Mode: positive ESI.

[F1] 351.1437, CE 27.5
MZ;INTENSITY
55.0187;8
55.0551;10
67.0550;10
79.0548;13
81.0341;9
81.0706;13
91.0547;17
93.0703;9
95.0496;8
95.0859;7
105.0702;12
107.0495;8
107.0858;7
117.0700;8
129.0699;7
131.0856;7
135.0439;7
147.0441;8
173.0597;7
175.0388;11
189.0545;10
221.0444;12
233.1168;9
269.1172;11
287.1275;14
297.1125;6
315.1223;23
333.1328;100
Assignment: C18H23O7+; most likely C18H22O7 as [M+H]+. No structure assigned.
Fragment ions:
- m/z 55.0187 C3H3O+
- m/z 55.0551 C4H7+
- m/z 67.0550 C5H7+
- m/z 79.0548 C6H7+
- m/z 81.0341 C5H5O+
- m/z 81.0706 C6H9+
- m/z 91.0547 C7H7+
- m/z 93.0703 C7H9+
- m/z 95.0496 C6H7O+
- m/z 95.0859 C7H11+
- m/z 105.0702 C8H9+
- m/z 107.0495 C7H7O+
- m/z 107.0858 C8H11+
- m/z 117.0700 C9H9+
- m/z 129.0699 C10H9+
- m/z 131.0856 C10H11+
- m/z 135.0439 C8H7O2+
- m/z 147.0441 C9H7O2+
- m/z 173.0597 C11H9O2+
- m/z 175.0388 C10H7O3+
- m/z 189.0545 C11H9O3+
- m/z 221.0444 C11H9O5+
- m/z 233.1168 C14H17O3+
- m/z 269.1172 C17H17O3+ loss of CH6O4
- m/z 287.1275 C17H19O4+ loss of CH2O2 + H2O
- m/z 297.1125 C18H17O4+ loss of 3 H2O
- m/z 315.1223 C18H19O5+ loss of 2 H2O
- m/z 333.1328 C18H21O6+ loss of H2O

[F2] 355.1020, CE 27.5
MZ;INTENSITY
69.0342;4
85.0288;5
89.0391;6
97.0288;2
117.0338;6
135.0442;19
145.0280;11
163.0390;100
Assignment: Putatively Chlorogenic Acid (C16H18O9, [M+H]+): O=C(C=Cc1ccc(O)c(O)c1)OC1CC(O)(C(=O)O)CC(O)C1O Ambiguous: Cryptochlorogenic acid (O=C(C=Cc1ccc(O)c(O)c1)OC1C(O)CC(O)(C(=O)O)CC1O) fits too. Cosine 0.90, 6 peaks.
Fragment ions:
- m/z 89.0391 C7H5+
- m/z 117.0338 C8H5O+
- m/z 135.0442 C8H7O2+
- m/z 145.0280 C9H5O2+
- m/z 163.0390 C9H7O3+

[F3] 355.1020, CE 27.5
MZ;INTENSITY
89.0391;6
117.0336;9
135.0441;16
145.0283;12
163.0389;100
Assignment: C16H18O9, seen as [M+H]+. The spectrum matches Chlorogenic Acid, O=C(C=Cc1ccc(O)c(O)c1)OC1CC(O)(C(=O)O)CC(O)C1O (MSI level 2). Could also be Cryptochlorogenic acid (O=C(C=Cc1ccc(O)c(O)c1)OC1C(O)CC(O)(C(=O)O)CC1O). Class: Organooxygen compounds.
Fragment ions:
- m/z 89.0391 C7H5+
- m/z 117.0336 C8H5O+
- m/z 135.0441 C8H7O2+
- m/z 145.0283 C9H5O2+
- m/z 163.0389 C9H7O3+

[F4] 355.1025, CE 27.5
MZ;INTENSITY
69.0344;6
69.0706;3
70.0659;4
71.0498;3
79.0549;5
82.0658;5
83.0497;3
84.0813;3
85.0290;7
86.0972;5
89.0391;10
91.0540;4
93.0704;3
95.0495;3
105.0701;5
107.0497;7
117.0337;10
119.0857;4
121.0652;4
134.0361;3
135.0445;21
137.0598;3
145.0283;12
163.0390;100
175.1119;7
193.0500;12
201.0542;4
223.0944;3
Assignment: Level 3: C16H18O9 | [M+H]+ | Chlorogenic Acid or isomer | O=C(C=Cc1ccc(O)c(O)c1)OC1CC(O)(C(=O)O)CC(O)C1O The isomer Cryptochlorogenic acid (O=C(C=Cc1ccc(O)c(O)c1)OC1C(O)CC(O)(C(=O)O)CC1O) fits about as well. Compound class: Organic oxygen compounds / Organooxygen compounds. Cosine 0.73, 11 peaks.
Fragment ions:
- m/z 69.0344 C4H5O+
- m/z 79.0549 C6H7+
- m/z 83.0497 C5H7O+
- m/z 85.0290 C4H5O2+
- m/z 89.0391 C7H5+
- m/z 91.0540 C7H7+
- m/z 95.0495 C6H7O+
- m/z 107.0497 C7H7O+
- m/z 117.0337 C8H5O+
- m/z 135.0445 C8H7O2+
- m/z 145.0283 C9H5O2+
- m/z 163.0390 C9H7O3+

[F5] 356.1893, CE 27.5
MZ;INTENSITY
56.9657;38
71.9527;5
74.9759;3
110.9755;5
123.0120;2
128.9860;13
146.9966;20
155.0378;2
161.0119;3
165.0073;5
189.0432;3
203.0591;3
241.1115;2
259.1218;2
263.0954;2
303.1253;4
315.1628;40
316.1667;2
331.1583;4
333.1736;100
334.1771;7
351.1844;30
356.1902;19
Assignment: Not annotated.

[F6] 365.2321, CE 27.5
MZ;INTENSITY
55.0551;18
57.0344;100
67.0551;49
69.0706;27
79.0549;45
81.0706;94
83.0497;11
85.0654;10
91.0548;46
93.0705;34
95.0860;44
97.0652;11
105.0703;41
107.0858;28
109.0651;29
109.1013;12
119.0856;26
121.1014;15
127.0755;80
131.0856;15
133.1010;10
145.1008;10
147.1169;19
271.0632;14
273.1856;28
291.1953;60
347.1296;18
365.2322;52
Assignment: Ion formula C21H33O5+; adduct and structure open.
Fragment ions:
- m/z 55.0551 C4H7+
- m/z 57.0344 C3H5O+
- m/z 67.0551 C5H7+
- m/z 69.0706 C5H9+
- m/z 79.0549 C6H7+
- m/z 81.0706 C6H9+
- m/z 83.0497 C5H7O+
- m/z 85.0654 C5H9O+
- m/z 91.0548 C7H7+
- m/z 93.0705 C7H9+
- m/z 95.0860 C7H11+
- m/z 97.0652 C6H9O+
- m/z 105.0703 C8H9+
- m/z 107.0858 C8H11+
- m/z 109.0651 C7H9O+
- m/z 109.1013 C8H13+
- m/z 119.0856 C9H11+
- m/z 121.1014 C9H13+
- m/z 127.0755 C7H11O2+
- m/z 131.0856 C10H11+
- m/z 133.1010 C10H13+
- m/z 145.1008 C11H13+
- m/z 147.1169 C11H15+
- m/z 273.1856 C18H25O2+ loss of C3H8O3
- m/z 291.1953 C18H27O3+ loss of C3H6O2
- m/z 365.2322 precursor

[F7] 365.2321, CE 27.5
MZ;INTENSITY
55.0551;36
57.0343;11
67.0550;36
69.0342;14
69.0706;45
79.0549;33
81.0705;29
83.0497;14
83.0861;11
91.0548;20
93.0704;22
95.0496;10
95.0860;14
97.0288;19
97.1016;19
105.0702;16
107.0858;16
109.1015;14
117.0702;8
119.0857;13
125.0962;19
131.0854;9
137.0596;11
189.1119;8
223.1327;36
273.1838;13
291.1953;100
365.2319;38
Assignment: Ion formula C21H33O5+; adduct and structure open.
Fragment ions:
- m/z 55.0551 C4H7+
- m/z 57.0343 C3H5O+
- m/z 67.0550 C5H7+
- m/z 69.0342 C4H5O+
- m/z 69.0706 C5H9+
- m/z 79.0549 C6H7+
- m/z 81.0705 C6H9+
- m/z 83.0497 C5H7O+
- m/z 83.0861 C6H11+
- m/z 91.0548 C7H7+
- m/z 93.0704 C7H9+
- m/z 95.0496 C6H7O+
- m/z 95.0860 C7H11+
- m/z 97.0288 C5H5O2+
- m/z 97.1016 C7H13+
- m/z 105.0702 C8H9+
- m/z 107.0858 C8H11+
- m/z 109.1015 C8H13+
- m/z 117.0702 C9H9+
- m/z 119.0857 C9H11+
- m/z 125.0962 C8H13O+
- m/z 131.0854 C10H11+
- m/z 137.0596 C8H9O2+
- m/z 189.1119 C9H17O4+
- m/z 223.1327 C13H19O3+
- m/z 291.1953 C18H27O3+ loss of C3H6O2
- m/z 365.2319 precursor

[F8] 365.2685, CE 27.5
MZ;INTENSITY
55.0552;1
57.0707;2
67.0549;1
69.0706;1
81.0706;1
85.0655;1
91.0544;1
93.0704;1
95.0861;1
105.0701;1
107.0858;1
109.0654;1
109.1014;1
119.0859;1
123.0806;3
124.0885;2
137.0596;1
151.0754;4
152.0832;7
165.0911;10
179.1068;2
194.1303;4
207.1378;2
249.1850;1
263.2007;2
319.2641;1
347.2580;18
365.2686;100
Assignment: Ion formula C22H37O4+; adduct and structure open.
Fragment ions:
- m/z 55.0552 C4H7+
- m/z 57.0707 C4H9+
- m/z 67.0549 C5H7+
- m/z 69.0706 C5H9+
- m/z 81.0706 C6H9+
- m/z 85.0655 C5H9O+
- m/z 91.0544 C7H7+
- m/z 93.0704 C7H9+
- m/z 95.0861 C7H11+
- m/z 107.0858 C8H11+
- m/z 109.0654 C7H9O+
- m/z 123.0806 C8H11O+
- m/z 151.0754 C9H11O2+
- m/z 152.0832 C9H12O2+•
- m/z 165.0911 C10H13O2+
- m/z 179.1068 C11H15O2+
- m/z 194.1303 C12H18O2+•
- m/z 207.1378 C13H19O2+
- m/z 249.1850 C16H25O2+
- m/z 263.2007 C17H27O2+
- m/z 319.2641 C21H35O2+ loss of CH2O2
- m/z 347.2580 C22H35O3+ loss of H2O
- m/z 365.2686 precursor

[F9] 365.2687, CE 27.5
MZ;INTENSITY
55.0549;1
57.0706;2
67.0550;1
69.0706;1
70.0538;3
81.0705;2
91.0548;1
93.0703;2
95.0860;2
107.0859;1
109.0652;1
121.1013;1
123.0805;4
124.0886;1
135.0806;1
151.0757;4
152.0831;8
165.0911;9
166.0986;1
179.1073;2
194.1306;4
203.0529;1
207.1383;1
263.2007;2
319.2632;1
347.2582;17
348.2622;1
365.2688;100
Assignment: Ion formula C22H37O4+; adduct and structure open.
Fragment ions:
- m/z 55.0549 C4H7+
- m/z 57.0706 C4H9+
- m/z 67.0550 C5H7+
- m/z 69.0706 C5H9+
- m/z 81.0705 C6H9+
- m/z 91.0548 C7H7+
- m/z 93.0703 C7H9+
- m/z 95.0860 C7H11+
- m/z 107.0859 C8H11+
- m/z 109.0652 C7H9O+
- m/z 121.1013 C9H13+
- m/z 123.0805 C8H11O+
- m/z 135.0806 C9H11O+
- m/z 151.0757 C9H11O2+
- m/z 152.0831 C9H12O2+•
- m/z 165.0911 C10H13O2+
- m/z 179.1073 C11H15O2+
- m/z 194.1306 C12H18O2+•
- m/z 207.1383 C13H19O2+
- m/z 263.2007 C17H27O2+
- m/z 319.2632 C21H35O2+ loss of CH2O2
- m/z 347.2582 C22H35O3+ loss of H2O
- m/z 365.2688 precursor

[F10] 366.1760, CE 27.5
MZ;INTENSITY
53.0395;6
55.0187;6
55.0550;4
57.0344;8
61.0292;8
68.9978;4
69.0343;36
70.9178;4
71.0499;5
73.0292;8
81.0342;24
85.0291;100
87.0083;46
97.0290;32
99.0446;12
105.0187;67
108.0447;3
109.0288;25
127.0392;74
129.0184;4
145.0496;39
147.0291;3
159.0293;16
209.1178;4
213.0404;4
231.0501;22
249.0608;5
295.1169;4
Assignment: C15H28NO9+; most likely C15H24O9 as [M+NH4]+. No structure assigned.
Candidates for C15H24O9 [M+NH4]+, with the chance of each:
- 0.43 CCC=CCCOC1OC(COC(=O)CC(=O)O)C(O)C(O)C1O
- 0.57 none of these
Fragment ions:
- m/z 53.0395 C4H5+
- m/z 55.0187 C3H3O+
- m/z 55.0550 C4H7+
- m/z 57.0344 C3H5O+
- m/z 61.0292 C2H5O2+
- m/z 68.9978 C3HO2+
- m/z 69.0343 C4H5O+
- m/z 71.0499 C4H7O+
- m/z 73.0292 C3H5O2+
- m/z 81.0342 C5H5O+
- m/z 85.0291 C4H5O2+
- m/z 87.0083 C3H3O3+
- m/z 97.0290 C5H5O2+
- m/z 99.0446 C5H7O2+
- m/z 105.0187 C3H5O4+
- m/z 109.0288 C6H5O2+
- m/z 127.0392 C6H7O3+
- m/z 145.0496 C6H9O4+
- m/z 159.0293 C6H7O5+
- m/z 249.0608 C9H13O8+

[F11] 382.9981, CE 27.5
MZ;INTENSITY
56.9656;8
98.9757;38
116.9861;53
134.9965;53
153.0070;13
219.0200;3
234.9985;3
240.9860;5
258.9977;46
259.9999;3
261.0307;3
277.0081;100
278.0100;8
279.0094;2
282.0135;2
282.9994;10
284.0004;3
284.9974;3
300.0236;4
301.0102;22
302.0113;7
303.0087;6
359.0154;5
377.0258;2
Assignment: Unassigned.

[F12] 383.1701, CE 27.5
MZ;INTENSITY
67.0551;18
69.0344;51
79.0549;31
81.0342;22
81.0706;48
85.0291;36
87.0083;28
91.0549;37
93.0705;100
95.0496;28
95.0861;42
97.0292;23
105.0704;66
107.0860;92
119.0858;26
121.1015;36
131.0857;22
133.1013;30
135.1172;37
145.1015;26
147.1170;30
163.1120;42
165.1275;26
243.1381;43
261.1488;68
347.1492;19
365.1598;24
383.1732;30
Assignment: Ion formula C19H27O8+; adduct and structure open.
Fragment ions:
- m/z 67.0551 C5H7+
- m/z 69.0344 C4H5O+
- m/z 79.0549 C6H7+
- m/z 81.0342 C5H5O+
- m/z 81.0706 C6H9+
- m/z 85.0291 C4H5O2+
- m/z 87.0083 C3H3O3+
- m/z 91.0549 C7H7+
- m/z 93.0705 C7H9+
- m/z 95.0496 C6H7O+
- m/z 95.0861 C7H11+
- m/z 97.0292 C5H5O2+
- m/z 105.0704 C8H9+
- m/z 107.0860 C8H11+
- m/z 119.0858 C9H11+
- m/z 121.1015 C9H13+
- m/z 131.0857 C10H11+
- m/z 133.1013 C10H13+
- m/z 135.1172 C10H15+
- m/z 145.1015 C11H13+
- m/z 147.1170 C11H15+
- m/z 163.1120 C11H15O+
- m/z 165.1275 C11H17O+
- m/z 243.1381 C16H19O2+
- m/z 261.1488 C16H21O3+
- m/z 347.1492 C19H23O6+ loss of 2 H2O
- m/z 365.1598 C19H25O7+ loss of H2O
- m/z 383.1732 precursor

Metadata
Study organism: Hemerocallis fulva
Instrument: Q Exactive
Title: Reference metabolome of Hemerocallis fulva, several tissues, redundant spectra removed
